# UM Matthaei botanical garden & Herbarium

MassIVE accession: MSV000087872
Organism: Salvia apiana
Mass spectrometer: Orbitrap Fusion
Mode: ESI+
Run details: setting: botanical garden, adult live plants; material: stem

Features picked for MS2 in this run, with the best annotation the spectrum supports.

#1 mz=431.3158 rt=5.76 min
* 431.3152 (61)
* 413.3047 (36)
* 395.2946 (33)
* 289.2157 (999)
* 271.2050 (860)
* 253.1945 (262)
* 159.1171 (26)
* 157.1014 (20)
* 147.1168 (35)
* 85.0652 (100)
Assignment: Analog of Chlorogenin (CC1CCC2(OC1)OC1CC3C4CC(O)C5CC(O)CCC5(C)C4CCC3(C)C1C2C); mass difference -2.0157, -H2. Formula C27H42O4, [M+H]+. Treat the relationship as a lead only.
Annotated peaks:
157.1014 C12H13+
159.1171 C12H15+
253.1945 C19H25+
271.2050 C19H27O+
289.2157 C19H29O2+
395.2946 C27H39O2+ (2 H2O lost)
413.3047 C27H41O3+ (H2O lost)
431.3152 precursor

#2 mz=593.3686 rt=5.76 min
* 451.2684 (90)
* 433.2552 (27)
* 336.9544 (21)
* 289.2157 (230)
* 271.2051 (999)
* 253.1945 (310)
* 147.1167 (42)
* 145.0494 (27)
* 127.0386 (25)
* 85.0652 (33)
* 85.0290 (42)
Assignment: Ion C33H53O9+, likely [M+H]+ of C33H52O9; structure open. Likely class: Steroids and steroid derivatives.
Annotated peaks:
85.0290 C4H5O2+
147.1167 C11H15+
253.1945 C19H25+
271.2051 C19H27O+
289.2157 C19H29O2+
451.2684 C25H39O7+

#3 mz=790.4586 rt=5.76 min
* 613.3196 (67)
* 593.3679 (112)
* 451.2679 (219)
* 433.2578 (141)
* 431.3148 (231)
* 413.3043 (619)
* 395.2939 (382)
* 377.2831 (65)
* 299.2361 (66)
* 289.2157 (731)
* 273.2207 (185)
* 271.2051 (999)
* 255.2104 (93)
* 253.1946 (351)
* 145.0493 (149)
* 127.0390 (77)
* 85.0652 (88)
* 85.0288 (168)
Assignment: Ion C39H68NO15+, likely [M+NH4]+ of C39H64O15; structure open. Likely class: Steroids and steroid derivatives.
Annotated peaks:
85.0288 C4H5O2+
85.0652 C5H9O+
127.0390 C6H7O3+
145.0493 C6H9O4+
253.1946 C19H25+
255.2104 C19H27+
271.2051 C19H27O+
273.2207 C19H29O+
289.2157 C19H29O2+
299.2361 C21H31O+
377.2831 C27H37O+
395.2939 C27H39O2+
413.3043 C27H41O3+
431.3148 C27H43O4+
433.2578 C25H37O6+
451.2679 C25H39O7+
593.3679 C33H53O9+
613.3196 C31H49O12+

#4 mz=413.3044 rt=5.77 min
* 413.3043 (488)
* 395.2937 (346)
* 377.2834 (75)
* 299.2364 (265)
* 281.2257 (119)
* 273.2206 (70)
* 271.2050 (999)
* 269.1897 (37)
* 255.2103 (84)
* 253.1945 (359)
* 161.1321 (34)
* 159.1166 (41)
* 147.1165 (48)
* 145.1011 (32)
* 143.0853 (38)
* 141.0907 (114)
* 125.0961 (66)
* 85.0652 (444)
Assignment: Composition C27H41O3+; not identified further. Likely class: Steroids and steroid derivatives.
Annotated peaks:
85.0652 C5H9O+
125.0961 C8H13O+
141.0907 C8H13O2+
147.1165 C11H15+
159.1166 C12H15+
253.1945 C19H25+
255.2103 C19H27+
271.2050 C19H27O+
273.2206 C19H29O+
281.2257 C21H29+
299.2364 C21H31O+
377.2834 C27H37O+ (2 H2O lost)
395.2937 C27H39O2+ (H2O lost)
413.3043 precursor

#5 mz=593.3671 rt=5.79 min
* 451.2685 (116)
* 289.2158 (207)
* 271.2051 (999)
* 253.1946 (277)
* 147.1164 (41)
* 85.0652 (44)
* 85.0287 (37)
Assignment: Ion C33H53O9+, likely [M+H]+ of C33H52O9; structure open. Likely class: Steroids and steroid derivatives.
Annotated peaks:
85.0652 C5H9O+
147.1164 C11H15+
253.1946 C19H25+
271.2051 C19H27O+
289.2158 C19H29O2+
451.2685 C25H39O7+

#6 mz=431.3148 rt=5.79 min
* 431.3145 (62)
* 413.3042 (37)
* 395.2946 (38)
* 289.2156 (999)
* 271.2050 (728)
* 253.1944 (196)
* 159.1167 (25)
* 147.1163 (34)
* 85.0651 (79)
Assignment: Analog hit: Chlorogenin | CC1CCC2(OC1)OC1CC3C4CC(O)C5CC(O)CCC5(C)C4CCC3(C)C1C2C | [M+H]+ | delta -2.0157 | -H2. So [M+H]+ of C27H42O4. Likely change: two fewer hydrogens (one more ring or double bond). The formula is firmer than the structure. Co-elutes with 3, which gives this ion as a fragment: possibly formed in the source.
Annotated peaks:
159.1167 C12H15+
253.1944 C19H25+
271.2050 C19H27O+
289.2156 C19H29O2+
395.2946 C27H39O2+ (2 H2O lost)
413.3042 C27H41O3+ (H2O lost)
431.3145 precursor

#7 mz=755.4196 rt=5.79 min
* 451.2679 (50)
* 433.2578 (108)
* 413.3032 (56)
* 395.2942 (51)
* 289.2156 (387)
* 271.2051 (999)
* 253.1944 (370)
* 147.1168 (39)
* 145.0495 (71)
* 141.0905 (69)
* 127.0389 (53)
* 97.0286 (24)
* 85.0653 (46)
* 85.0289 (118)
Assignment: Composition C39H63O14+; not identified further. Likely class: Steroids and steroid derivatives.
Annotated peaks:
85.0289 C4H5O2+
85.0653 C5H9O+
127.0389 C6H7O3+
141.0905 C8H13O2+
145.0495 C6H9O4+
253.1944 C19H25+
271.2051 C19H27O+
289.2156 C19H29O2+
395.2942 C27H39O2+
413.3032 C27H41O3+
433.2578 C25H37O6+
451.2679 C25H39O7+

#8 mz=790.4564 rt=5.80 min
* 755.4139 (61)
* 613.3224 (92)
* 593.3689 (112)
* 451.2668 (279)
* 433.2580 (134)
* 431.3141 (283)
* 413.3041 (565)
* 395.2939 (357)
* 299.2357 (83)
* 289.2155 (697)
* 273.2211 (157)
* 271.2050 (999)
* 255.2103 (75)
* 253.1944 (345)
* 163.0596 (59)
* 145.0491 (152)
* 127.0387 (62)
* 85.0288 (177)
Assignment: Ion C39H68NO15+, likely [M+NH4]+ of C39H64O15; structure open. Likely class: Steroids and steroid derivatives.
Annotated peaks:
85.0288 C4H5O2+
127.0387 C6H7O3+
145.0491 C6H9O4+
163.0596 C6H11O5+
253.1944 C19H25+
255.2103 C19H27+
271.2050 C19H27O+
273.2211 C19H29O+
289.2155 C19H29O2+
299.2357 C21H31O+
395.2939 C27H39O2+
413.3041 C27H41O3+
431.3141 C27H43O4+
433.2580 C25H37O6+
451.2668 C25H39O7+
593.3689 C33H53O9+
613.3224 C31H49O12+

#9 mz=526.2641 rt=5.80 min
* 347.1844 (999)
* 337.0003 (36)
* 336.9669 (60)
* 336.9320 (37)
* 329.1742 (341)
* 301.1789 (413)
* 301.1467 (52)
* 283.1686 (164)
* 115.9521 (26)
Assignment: Ion C26H40NO10+, likely [M+NH4]+ of C26H36O10; structure open.
Annotated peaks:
283.1686 C19H23O2+
301.1789 C19H25O3+
329.1742 C20H25O4+
347.1844 C20H27O5+

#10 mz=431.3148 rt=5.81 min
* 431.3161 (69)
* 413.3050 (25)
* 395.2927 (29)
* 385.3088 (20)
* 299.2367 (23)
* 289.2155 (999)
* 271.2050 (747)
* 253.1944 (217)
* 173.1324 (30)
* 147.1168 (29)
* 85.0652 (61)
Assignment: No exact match. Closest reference: Chlorogenin, CC1CCC2(OC1)OC1CC3C4CC(O)C5CC(O)CCC5(C)C4CCC3(C)C1C2C ([M+H]+ 433.3312), shifted by -2.0157 (-H2). Formula C27H42O4, [M+H]+. Suggests two fewer hydrogens (one more ring or double bond). Treat the relationship as a lead only. Possibly an in-source product of 8.
Annotated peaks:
253.1944 C19H25+
271.2050 C19H27O+
289.2155 C19H29O2+
299.2367 C21H31O+
395.2927 C27H39O2+ (2 H2O lost)
413.3050 C27H41O3+ (H2O lost)
431.3161 precursor

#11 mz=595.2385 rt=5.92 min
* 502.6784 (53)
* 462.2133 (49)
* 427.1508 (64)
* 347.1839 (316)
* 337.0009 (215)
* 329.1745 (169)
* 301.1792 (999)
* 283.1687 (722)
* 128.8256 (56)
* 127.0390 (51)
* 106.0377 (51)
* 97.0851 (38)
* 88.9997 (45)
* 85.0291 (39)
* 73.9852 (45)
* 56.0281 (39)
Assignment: Composition C29H39O13+; not identified further.
Annotated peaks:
127.0390 C6H7O3+
283.1687 C19H23O2+
301.1792 C19H25O3+
329.1745 C20H25O4+
347.1839 C20H27O5+

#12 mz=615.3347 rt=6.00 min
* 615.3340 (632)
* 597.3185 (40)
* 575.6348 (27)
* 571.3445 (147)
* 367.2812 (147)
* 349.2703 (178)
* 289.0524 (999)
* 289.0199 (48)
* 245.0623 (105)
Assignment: Ion C29H52NaO12+, likely [M+Na]+ of C29H52O12; structure open.
Annotated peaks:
245.0623 C8H14NaO7+
289.0199 C10H9O10+
289.0524 C9H14NaO9+
349.2703 C20H38NaO3+
367.2812 C20H40NaO4+
571.3445 C28H52NaO10+ (CO2 lost)
615.3340 precursor

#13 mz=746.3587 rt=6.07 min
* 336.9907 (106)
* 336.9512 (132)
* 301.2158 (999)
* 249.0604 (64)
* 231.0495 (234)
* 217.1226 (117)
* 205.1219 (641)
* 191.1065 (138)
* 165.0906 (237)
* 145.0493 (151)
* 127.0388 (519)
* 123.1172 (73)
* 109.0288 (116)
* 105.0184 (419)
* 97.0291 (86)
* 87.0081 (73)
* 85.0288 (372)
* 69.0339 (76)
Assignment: Ion C35H56NO16+, likely [M+NH4]+ of C35H52O16; structure open. Likely class: Prenol lipids.
Annotated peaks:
69.0339 C4H5O+
85.0288 C4H5O2+
87.0081 C3H3O3+
97.0291 C5H5O2+
105.0184 C3H5O4+
109.0288 C6H5O2+
123.1172 C9H15+
127.0388 C6H7O3+
145.0493 C6H9O4+
165.0906 C10H13O2+
191.1065 C12H15O2+
205.1219 C13H17O2+
217.1226 C14H17O2+
231.0495 C9H11O7+
249.0604 C9H13O8+
301.2158 C20H29O2+
336.9907 C9H7NO13+•

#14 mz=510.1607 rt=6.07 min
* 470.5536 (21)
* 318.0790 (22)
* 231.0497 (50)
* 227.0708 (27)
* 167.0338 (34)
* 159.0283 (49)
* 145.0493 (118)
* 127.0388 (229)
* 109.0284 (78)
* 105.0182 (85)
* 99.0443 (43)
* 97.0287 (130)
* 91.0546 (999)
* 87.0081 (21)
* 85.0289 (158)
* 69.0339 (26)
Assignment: Ion C23H28NO12+, likely [M+NH4]+ of C23H24O12; structure open.
Annotated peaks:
85.0289 C4H5O2+
91.0546 C7H7+
97.0287 C5H5O2+
99.0443 C5H7O2+
105.0182 C3H5O4+
109.0284 C6H5O2+
127.0388 C6H7O3+
145.0493 C6H9O4+
159.0283 C6H7O5+
231.0497 C9H11O7+

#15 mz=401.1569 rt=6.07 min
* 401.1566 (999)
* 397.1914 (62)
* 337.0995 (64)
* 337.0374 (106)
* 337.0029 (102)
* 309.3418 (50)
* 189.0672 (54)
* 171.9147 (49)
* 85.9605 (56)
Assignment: Unknown.

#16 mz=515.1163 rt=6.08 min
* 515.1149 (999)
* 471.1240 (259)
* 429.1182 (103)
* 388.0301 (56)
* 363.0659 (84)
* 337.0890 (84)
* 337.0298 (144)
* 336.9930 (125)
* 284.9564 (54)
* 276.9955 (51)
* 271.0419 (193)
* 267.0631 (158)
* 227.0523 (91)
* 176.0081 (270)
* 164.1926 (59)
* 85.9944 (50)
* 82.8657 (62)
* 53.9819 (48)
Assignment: Ion C23H24NaO12+, likely [M+Na]+ of C23H24O12; structure open.
Annotated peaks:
176.0081 C7H5NaO4+•
227.0523 C8H12NaO6+
267.0631 C14H12NaO4+
271.0419 C9H12NaO8+
276.9955 C10H6NaO8+
337.0890 C14H18NaO8+
429.1182 C22H21O9+ (CH3NaO3 lost)
471.1240 C22H24NaO10+ (CO2 lost)
515.1149 precursor

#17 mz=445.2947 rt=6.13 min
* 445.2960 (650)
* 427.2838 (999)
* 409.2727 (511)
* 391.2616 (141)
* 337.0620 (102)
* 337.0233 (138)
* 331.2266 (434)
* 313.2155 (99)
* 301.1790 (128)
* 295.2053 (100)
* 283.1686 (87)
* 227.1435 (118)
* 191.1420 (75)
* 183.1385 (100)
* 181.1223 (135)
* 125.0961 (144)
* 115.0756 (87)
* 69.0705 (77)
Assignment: Composition C27H41O5+; not identified further.
Annotated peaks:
69.0705 C5H9+
115.0756 C6H11O2+
125.0961 C8H13O+
181.1223 C11H17O2+
183.1385 C11H19O2+
191.1420 C13H19O+
227.1435 C16H19O+
283.1686 C19H23O2+
295.2053 C21H27O+
301.1790 C19H25O3+
313.2155 C21H29O2+
331.2266 C21H31O3+
391.2616 C27H35O2+ (3 H2O lost)
409.2727 C27H37O3+ (2 H2O lost)
427.2838 C27H39O4+ (H2O lost)
445.2960 precursor

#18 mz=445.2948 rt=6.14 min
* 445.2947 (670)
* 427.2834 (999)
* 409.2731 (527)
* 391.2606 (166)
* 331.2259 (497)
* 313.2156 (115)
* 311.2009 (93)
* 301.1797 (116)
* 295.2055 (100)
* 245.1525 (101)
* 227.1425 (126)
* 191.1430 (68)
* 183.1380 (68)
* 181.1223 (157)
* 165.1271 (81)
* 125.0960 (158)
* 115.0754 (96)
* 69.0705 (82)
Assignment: Composition C27H41O5+; not identified further.
Annotated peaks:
69.0705 C5H9+
115.0754 C6H11O2+
125.0960 C8H13O+
165.1271 C11H17O+
181.1223 C11H17O2+
183.1380 C11H19O2+
191.1430 C13H19O+
227.1425 C16H19O+
245.1525 C16H21O2+
295.2055 C21H27O+
301.1797 C19H25O3+
311.2009 C21H27O2+
313.2156 C21H29O2+
331.2259 C21H31O3+
409.2731 C27H37O3+ (2 H2O lost)
427.2834 C27H39O4+ (H2O lost)
445.2947 precursor

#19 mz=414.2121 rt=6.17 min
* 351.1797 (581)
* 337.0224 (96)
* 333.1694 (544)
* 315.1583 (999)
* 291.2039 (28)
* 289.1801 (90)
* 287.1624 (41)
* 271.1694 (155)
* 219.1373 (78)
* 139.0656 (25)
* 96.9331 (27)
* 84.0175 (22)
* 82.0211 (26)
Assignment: Ion C20H32NO8+, likely [M+NH4]+ of C20H28O8; structure open.
Annotated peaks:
219.1373 C14H19O2+
271.1694 C18H23O2+
289.1801 C18H25O3+
315.1583 C19H23O4+ (CH9NO4 lost)
333.1694 C19H25O5+ (CH7NO3 lost)
351.1797 C19H27O6+ (CH5NO2 lost)

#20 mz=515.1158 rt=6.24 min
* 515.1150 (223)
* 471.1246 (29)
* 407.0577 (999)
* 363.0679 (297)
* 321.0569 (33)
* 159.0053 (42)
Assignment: Ion C23H24NaO12+, likely [M+Na]+ of C23H24O12; structure open.
Annotated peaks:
159.0053 C7H4NaO3+
363.0679 C15H16NaO9+
407.0577 C16H16NaO11+
515.1150 precursor
